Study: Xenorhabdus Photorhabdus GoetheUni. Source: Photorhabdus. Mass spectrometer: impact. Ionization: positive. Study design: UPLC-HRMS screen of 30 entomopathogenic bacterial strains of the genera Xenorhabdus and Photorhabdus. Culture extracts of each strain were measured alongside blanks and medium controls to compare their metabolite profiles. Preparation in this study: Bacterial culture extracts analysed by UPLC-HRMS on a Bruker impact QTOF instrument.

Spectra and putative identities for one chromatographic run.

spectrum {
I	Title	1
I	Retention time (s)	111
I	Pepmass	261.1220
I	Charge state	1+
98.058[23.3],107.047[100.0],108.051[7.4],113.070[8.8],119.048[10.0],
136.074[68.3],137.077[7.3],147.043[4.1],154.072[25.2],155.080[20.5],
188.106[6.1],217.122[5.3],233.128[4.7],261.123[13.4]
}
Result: Level 2: cyclo(tyrosyl-prolyl) | C14H16N2O3 | [M+H]+ | O=C1NC(Cc2ccc(O)cc2)C(=O)N2CCCC12. (Organic acids and derivatives / Carboxylic acids and derivatives).
Peaks:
- 98.058: C5H8NO+
- 107.047: C7H7O+ hydroxybenzyl
- 113.070: C5H9N2O+
- 119.048: C8H7O+
- 136.074: C8H10NO+ tyrosine immonium
- 147.043: C9H7O2+
- 155.080: C7H11N2O2+ (*C1NC(=O)C2CCCN2C1=O)
- 188.106: C12H14NO+
- 233.128: C13H17N2O2+
- 261.123: C14H17N2O3+ precursor

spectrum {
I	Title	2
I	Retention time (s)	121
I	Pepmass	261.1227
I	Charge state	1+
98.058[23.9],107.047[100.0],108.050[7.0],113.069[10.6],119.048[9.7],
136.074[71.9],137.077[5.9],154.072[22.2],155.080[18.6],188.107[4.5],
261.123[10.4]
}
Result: C14H16N2O3, seen as [M+H]+. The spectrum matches cyclo(tyrosyl-prolyl), O=C1NC(Cc2ccc(O)cc2)C(=O)N2CCCC12 (MSI level 2). Belongs to Organic acids and derivatives > Carboxylic acids and derivatives.
Peaks:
- 98.058: C5H8NO+
- 107.047: C7H7O+ hydroxybenzyl
- 113.069: C5H9N2O+
- 119.048: C8H7O+
- 136.074: C8H10NO+ tyrosine immonium
- 155.080: C7H11N2O2+ (*C1NC(=O)C2CCCN2C1=O)
- 188.107: C12H14NO+
- 261.123: C14H17N2O3+ precursor

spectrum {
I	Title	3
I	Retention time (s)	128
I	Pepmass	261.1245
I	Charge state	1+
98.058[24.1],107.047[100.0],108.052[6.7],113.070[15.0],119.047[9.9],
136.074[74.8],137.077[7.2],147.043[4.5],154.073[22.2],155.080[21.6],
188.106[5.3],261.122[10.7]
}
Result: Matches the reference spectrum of cyclo(tyrosyl-prolyl). Formula C14H16N2O3, ion [M+H]+, structure O=C1NC(Cc2ccc(O)cc2)C(=O)N2CCCC12. Belongs to Organic acids and derivatives / Carboxylic acids and derivatives.
Peaks:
- 98.058: C5H8NO+
- 107.047: C7H7O+ hydroxybenzyl
- 113.070: C5H9N2O+
- 119.047: C8H7O+
- 136.074: C8H10NO+ tyrosine immonium
- 147.043: C9H7O2+
- 155.080: C7H11N2O2+ (*C1NC(=O)C2CCCN2C1=O)
- 188.106: C12H14NO+
- 261.122: C14H17N2O3+ precursor

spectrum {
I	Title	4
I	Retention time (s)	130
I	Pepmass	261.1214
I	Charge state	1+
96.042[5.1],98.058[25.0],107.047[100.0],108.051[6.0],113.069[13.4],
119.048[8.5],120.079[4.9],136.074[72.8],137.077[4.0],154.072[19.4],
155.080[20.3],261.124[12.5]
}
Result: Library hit: cyclo(tyrosyl-prolyl); C14H16N2O3; [M+H]+; N1C(=O)C2CCCN2C(=O)C1Cc1ccc(O)cc1. Stereochemistry is not determined. (Organic acids and derivatives > Carboxylic acids and derivatives).
Peaks:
- 96.042: C5H6NO+
- 98.058: C5H8NO+
- 107.047: C7H7O+ hydroxybenzyl
- 113.069: C5H9N2O+
- 119.048: C8H7O+
- 136.074: C8H10NO+ tyrosine immonium
- 155.080: C7H11N2O2+ (*C1NC(=O)C2CCCN2C1=O)
- 261.124: C14H17N2O3+ precursor

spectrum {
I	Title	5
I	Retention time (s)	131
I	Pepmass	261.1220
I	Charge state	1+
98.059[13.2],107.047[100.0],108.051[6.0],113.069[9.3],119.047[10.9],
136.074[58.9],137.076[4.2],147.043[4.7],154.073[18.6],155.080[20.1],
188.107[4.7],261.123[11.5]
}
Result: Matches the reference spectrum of cyclo(tyrosyl-prolyl). Formula C14H16N2O3, ion [M+H]+, structure O=C1NC(Cc2ccc(O)cc2)C(=O)N2CCCC12. Compound class: Carboxylic acids and derivatives.
Peaks:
- 98.059: C5H8NO+
- 107.047: C7H7O+ hydroxybenzyl
- 113.069: C5H9N2O+
- 119.047: C8H7O+
- 136.074: C8H10NO+ tyrosine immonium
- 147.043: C9H7O2+
- 155.080: C7H11N2O2+ (*C1NC(=O)C2CCCN2C1=O)
- 188.107: C12H14NO+
- 261.123: C14H17N2O3+ precursor

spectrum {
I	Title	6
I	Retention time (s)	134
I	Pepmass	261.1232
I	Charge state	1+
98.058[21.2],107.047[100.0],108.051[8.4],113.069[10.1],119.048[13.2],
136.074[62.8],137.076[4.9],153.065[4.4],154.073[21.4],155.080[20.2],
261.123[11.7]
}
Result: cyclo(tyrosyl-prolyl), C14H16N2O3, [M+H]+, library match (level 2). SMILES O=C1NC(Cc2ccc(O)cc2)C(=O)N2CCCC12. Class: Organic acids and derivatives > Carboxylic acids and derivatives.
Peaks:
- 98.058: C5H8NO+
- 107.047: C7H7O+ hydroxybenzyl
- 113.069: C5H9N2O+
- 119.048: C8H7O+
- 136.074: C8H10NO+ tyrosine immonium
- 153.065: C7H9N2O2+ (*C1NC(=O)C2CCCN2C1=O)
- 155.080: C7H11N2O2+ (*C1NC(=O)C2CCCN2C1=O)
- 261.123: C14H17N2O3+ precursor

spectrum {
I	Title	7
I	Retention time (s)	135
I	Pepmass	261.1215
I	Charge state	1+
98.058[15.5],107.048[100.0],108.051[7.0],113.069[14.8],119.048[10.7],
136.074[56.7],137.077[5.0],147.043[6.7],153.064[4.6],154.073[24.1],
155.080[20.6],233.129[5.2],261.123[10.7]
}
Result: Putatively cyclo(tyrosyl-prolyl) (C14H16N2O3, [M+H]+): O=C1NC(Cc2ccc(O)cc2)C(=O)N2CCCC12 A positional isomer or stereoisomer could give the same spectrum. (Organic acids and derivatives / Carboxylic acids and derivatives).
Peaks:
- 98.058: C5H8NO+
- 107.048: C7H7O+ hydroxybenzyl
- 113.069: C5H9N2O+
- 119.048: C8H7O+
- 136.074: C8H10NO+ tyrosine immonium
- 147.043: C9H7O2+
- 153.064: C7H9N2O2+ (*C1NC(=O)C2CCCN2C1=O)
- 155.080: C7H11N2O2+ (*C1NC(=O)C2CCCN2C1=O)
- 261.123: C14H17N2O3+ precursor

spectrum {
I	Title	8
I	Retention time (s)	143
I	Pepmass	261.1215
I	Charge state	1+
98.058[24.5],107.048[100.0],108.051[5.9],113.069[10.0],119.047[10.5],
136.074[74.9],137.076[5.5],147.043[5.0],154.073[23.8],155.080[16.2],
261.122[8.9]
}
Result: Neutral formula C14H16N2O3 ([M+H]+); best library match cyclo(tyrosyl-prolyl), SMILES O=C1NC(Cc2ccc(O)cc2)C(=O)N2CCCC12. Compound class: Carboxylic acids and derivatives.
Peaks:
- 98.058: C5H8NO+
- 107.048: C7H7O+ hydroxybenzyl
- 113.069: C5H9N2O+
- 119.047: C8H7O+
- 136.074: C8H10NO+ tyrosine immonium
- 147.043: C9H7O2+
- 155.080: C7H11N2O2+ (*C1NC(=O)C2CCCN2C1=O)
- 261.122: C14H17N2O3+ precursor

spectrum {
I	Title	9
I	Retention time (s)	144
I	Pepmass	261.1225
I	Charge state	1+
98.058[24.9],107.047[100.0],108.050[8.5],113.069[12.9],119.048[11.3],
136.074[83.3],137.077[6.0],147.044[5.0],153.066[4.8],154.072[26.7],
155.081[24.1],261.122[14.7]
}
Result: C14H16N2O3, seen as [M+H]+. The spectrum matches cyclo(tyrosyl-prolyl), O=C1NC(Cc2ccc(O)cc2)C(=O)N2CCCC12 (MSI level 2). (Organic acids and derivatives > Carboxylic acids and derivatives).
Peaks:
- 98.058: C5H8NO+
- 107.047: C7H7O+ hydroxybenzyl
- 113.069: C5H9N2O+
- 119.048: C8H7O+
- 136.074: C8H10NO+ tyrosine immonium
- 147.044: C9H7O2+
- 153.066: C7H9N2O2+ (*C1NC(=O)C2CCCN2C1=O)
- 155.081: C7H11N2O2+ (*C1NC(=O)C2CCCN2C1=O)
- 261.122: C14H17N2O3+ precursor

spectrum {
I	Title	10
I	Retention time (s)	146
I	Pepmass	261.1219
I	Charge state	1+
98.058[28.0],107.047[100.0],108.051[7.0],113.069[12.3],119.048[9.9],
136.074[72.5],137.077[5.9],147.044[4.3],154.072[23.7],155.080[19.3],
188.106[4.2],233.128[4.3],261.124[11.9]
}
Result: [M+H]+, C14H16N2O3, C1CCN2C(=O)C(Cc3ccc(O)cc3)NC(=O)C12, cyclo(tyrosyl-prolyl) [level 2]. (Carboxylic acids and derivatives).
Peaks:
- 98.058: C5H8NO+
- 107.047: C7H7O+ hydroxybenzyl
- 113.069: C5H9N2O+
- 119.048: C8H7O+
- 136.074: C8H10NO+ tyrosine immonium
- 147.044: C9H7O2+
- 155.080: C7H11N2O2+ (*C1NC(=O)C2CCCN2C1=O)
- 188.106: C12H14NO+
- 233.128: C13H17N2O2+
- 261.124: C14H17N2O3+ precursor

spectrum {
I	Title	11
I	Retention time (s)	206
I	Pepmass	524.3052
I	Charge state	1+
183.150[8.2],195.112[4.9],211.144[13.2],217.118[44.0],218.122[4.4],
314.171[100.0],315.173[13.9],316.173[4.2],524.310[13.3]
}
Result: C25H42N5O7+; most likely C25H41N5O7 as [M+H]+. No structure assigned. Likely class: Polypeptides.
Candidates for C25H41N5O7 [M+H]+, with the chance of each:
- CCC(C)C(NC(=O)C1CCCN1)C(=O)N1CCCC1C(=O)N1CCCC1C(=O)NC(C(=O)O)C(C)O (in silico): 16%
- CC(C)CC(NC(=O)C1CCCN1)C(=O)N1CCCC1C(=O)N1CCCC1C(=O)NC(C(=O)O)C(C)O (in silico): 8%
- not listed: 76%
Peaks:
- 195.112: C10H15N2O2+

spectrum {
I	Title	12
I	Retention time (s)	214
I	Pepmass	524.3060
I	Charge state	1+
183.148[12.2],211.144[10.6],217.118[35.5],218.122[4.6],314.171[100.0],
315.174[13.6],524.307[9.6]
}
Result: C25H42N5O7+; most likely C25H41N5O7 as [M+H]+. No structure assigned. Likely class: Polypeptides.
Candidates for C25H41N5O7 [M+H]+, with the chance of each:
- CCC(C)C(NC(=O)C1CCCN1)C(=O)N1CCCC1C(=O)N1CCCC1C(=O)NC(C(=O)O)C(C)O (in silico): 16%
- CC(C)CC(NC(=O)C1CCCN1)C(=O)N1CCCC1C(=O)N1CCCC1C(=O)NC(C(=O)O)C(C)O (in silico): 8%
- not listed: 76%
Peaks:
- 183.148: C10H19N2O+
- 524.307: C25H42N5O7+ precursor

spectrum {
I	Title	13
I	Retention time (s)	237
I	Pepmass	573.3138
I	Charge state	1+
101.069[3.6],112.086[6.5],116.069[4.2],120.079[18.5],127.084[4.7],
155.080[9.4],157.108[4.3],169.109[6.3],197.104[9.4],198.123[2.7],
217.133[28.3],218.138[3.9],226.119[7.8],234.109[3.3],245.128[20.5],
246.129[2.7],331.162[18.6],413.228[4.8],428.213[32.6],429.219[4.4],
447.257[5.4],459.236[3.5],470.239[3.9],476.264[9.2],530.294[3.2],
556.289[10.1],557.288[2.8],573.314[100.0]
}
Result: C27H41N8O6+; most likely C27H40N8O6 as [M+H]+. No structure assigned. Likely class: Polypeptides.
Peaks:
- 101.069: C4H9N2O+
- 112.086: C5H10N3+
- 116.069: C5H10NO2+
- 120.079: C8H10N+
- 127.084: C6H11N2O+
- 155.080: C7H11N2O2+
- 157.108: C6H13N4O+
- 197.104: C13H13N2+
- 217.133: C13H17N2O+
- 470.239: C24H32N5O5+
- 556.289: C27H38N7O6+
- 573.314: C27H41N8O6+ precursor

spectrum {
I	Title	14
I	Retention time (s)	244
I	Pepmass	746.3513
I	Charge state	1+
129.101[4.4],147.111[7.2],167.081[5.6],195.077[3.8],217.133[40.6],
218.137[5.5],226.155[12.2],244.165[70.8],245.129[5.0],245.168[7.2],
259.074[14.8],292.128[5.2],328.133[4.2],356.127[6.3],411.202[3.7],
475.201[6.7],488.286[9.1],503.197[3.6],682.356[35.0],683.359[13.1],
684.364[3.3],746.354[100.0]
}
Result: C35H52N7O9S+; most likely C35H51N7O9S as [M+H]+. No structure assigned. Likely class: Polypeptides.
Candidates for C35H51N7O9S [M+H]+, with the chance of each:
- CS(=O)CCC(NC(=O)C1CCC(=O)N1)C(=O)N1CCCC1C(=O)NC(Cc1ccccc1)C(=O)N1CCCC1C(=O)NC(CCCCN)C(=O)O (in silico): 20%
- not listed: 80%
Peaks:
- 129.101: C6H13N2O+
- 147.111: C6H15N2O2+
- 167.081: C8H11N2O2+
- 746.354: C35H52N7O9S+ precursor

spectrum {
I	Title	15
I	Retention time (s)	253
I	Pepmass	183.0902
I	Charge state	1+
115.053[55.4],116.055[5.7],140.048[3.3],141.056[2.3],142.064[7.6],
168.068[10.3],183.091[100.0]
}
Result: [M+H]+ of C12H10N2: Harman, Cc1nccc2c1[nH]c1ccccc12. Likely class: Harmala alkaloids.
Candidates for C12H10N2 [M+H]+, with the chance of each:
- Harman, Cc1nccc2c1[nH]c1ccccc12: 93%
- not listed: 7%
Peaks:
- 115.053: C9H7+
- 140.048: C10H6N+
- 142.064: C10H8N+
- 183.091: C12H11N2+ precursor

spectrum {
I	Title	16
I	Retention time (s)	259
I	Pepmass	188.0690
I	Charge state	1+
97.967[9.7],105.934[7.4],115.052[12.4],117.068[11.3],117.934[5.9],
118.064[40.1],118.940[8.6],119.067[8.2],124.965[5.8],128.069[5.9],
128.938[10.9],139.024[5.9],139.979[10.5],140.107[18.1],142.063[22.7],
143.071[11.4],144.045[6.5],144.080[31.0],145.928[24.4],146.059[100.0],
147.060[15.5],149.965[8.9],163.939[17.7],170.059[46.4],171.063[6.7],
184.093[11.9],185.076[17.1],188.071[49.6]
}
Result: The ion is C11H10NO2+.
Peaks:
- 115.052: C9H7+
- 117.068: C9H9+
- 118.064: C8H8N+
- 142.063: C10H8N+
- 144.080: C10H10N+
- 146.059: C9H8NO+
- 170.059: C11H8NO+
- 188.071: C11H10NO2+ precursor

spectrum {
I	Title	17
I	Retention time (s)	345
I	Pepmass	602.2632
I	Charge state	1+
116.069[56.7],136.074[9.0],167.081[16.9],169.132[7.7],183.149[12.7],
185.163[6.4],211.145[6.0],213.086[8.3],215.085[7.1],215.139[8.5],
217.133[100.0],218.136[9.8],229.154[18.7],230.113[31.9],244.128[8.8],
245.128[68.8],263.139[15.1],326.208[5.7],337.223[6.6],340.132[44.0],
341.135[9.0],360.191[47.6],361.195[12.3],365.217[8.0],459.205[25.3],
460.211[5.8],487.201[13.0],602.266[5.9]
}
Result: C29H40N5O7S+; most likely C29H39N5O7S as [M+H]+. No structure assigned. Likely class: Polypeptides.
Candidates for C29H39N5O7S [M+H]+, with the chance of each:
- CSCCC(NC(=O)C1CCC(=O)N1)C(=O)N1CCCC1C(=O)NC(Cc1ccccc1)C(=O)N1CCCC1C(=O)O (in silico): 21%
- not listed: 79%
Peaks:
- 116.069: C5H10NO2+
- 136.074: C8H10NO+
- 167.081: C8H11N2O2+
- 169.132: C9H17N2O+
- 183.149: C10H19N2O+
- 185.163: C10H21N2O+
- 211.145: C16H19+
- 229.154: C11H21N2O3+

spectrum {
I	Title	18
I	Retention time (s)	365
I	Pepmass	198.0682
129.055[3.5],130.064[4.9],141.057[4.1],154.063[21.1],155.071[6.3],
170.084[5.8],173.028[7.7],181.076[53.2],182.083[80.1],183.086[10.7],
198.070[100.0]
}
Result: Unassigned.

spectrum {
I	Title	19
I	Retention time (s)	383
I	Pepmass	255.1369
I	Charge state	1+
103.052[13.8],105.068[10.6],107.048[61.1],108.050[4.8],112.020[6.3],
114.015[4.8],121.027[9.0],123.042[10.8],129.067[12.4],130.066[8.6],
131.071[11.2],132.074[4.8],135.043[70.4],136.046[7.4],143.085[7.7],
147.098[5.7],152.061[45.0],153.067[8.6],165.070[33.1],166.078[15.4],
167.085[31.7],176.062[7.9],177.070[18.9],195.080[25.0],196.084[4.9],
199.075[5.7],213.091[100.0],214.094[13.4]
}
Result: Level 4: C17H19O2+.
Peaks:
- 103.052: C8H7+
- 105.068: C8H9+
- 107.048: C7H7O+
- 121.027: C7H5O2+
- 123.042: C7H7O2+
- 129.067: C10H9+
- 135.043: C8H7O2+
- 143.085: C11H11+
- 165.070: C13H9+
- 167.085: C13H11+
- 177.070: C14H9+
- 195.080: C14H11O+
- 199.075: C13H11O2+
- 213.091: C14H13O2+

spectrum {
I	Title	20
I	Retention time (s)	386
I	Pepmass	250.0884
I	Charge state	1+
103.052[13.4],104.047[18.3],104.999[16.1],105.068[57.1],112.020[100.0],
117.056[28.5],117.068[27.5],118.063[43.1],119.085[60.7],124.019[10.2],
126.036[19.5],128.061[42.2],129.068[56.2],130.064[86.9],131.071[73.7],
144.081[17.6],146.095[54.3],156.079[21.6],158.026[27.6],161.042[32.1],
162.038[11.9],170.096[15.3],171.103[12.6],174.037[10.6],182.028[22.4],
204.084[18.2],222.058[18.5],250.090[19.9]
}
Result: C13H16NO2S+; most likely C13H15NO2S as [M+H]+. No structure assigned.
Peaks:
- 103.052: C8H7+
- 104.047: C7H6N+
- 104.999: C3H5O2S+
- 105.068: C8H9+
- 112.020: C5H6NS+
- 117.068: C9H9+
- 118.063: C8H8N+
- 119.085: C9H11+
- 126.036: C6H8NS+
- 129.068: C10H9+
- 130.064: C9H8N+
- 144.081: C10H10N+
- 146.095: C10H12N+
- 156.079: C11H10N+
- 158.026: C6H8NO2S+
- 161.042: C10H9S+
- 170.096: C12H12N+
- 174.037: C10H8NS+
- 204.084: C12H14NS+
- 222.058: C11H12NO2S+
- 250.090: C13H16NO2S+ precursor

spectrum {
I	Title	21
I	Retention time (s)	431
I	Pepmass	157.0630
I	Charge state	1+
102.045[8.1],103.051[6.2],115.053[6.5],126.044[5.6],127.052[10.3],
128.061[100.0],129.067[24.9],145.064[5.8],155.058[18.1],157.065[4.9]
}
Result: The ion is C11H9O+.
Peaks:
- 115.053: C9H7+
- 127.052: C10H7+
- 129.067: C10H9+

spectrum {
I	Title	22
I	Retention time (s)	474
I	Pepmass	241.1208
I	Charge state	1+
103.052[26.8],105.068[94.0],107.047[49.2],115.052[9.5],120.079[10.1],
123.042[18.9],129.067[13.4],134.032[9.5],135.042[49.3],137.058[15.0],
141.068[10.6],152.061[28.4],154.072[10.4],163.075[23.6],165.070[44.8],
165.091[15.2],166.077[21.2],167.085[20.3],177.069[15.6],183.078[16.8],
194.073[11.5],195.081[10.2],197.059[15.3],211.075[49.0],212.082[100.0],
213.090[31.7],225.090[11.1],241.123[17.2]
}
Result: Formula only (level 4): ion C16H17O2+; adduct uncertain.
Peaks:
- 103.052: C8H7+
- 105.068: C8H9+
- 107.047: C7H7O+
- 115.052: C9H7+
- 123.042: C7H7O2+
- 129.067: C10H9+
- 135.042: C8H7O2+
- 137.058: C8H9O2+
- 141.068: C11H9+
- 163.075: C10H11O2+
- 165.091: C10H13O2+
- 167.085: C13H11+
- 177.069: C14H9+
- 183.078: C13H11O+
- 197.059: C13H9O2+
- 211.075: C14H11O2+
- 213.090: C14H13O2+
- 225.090: C15H13O2+
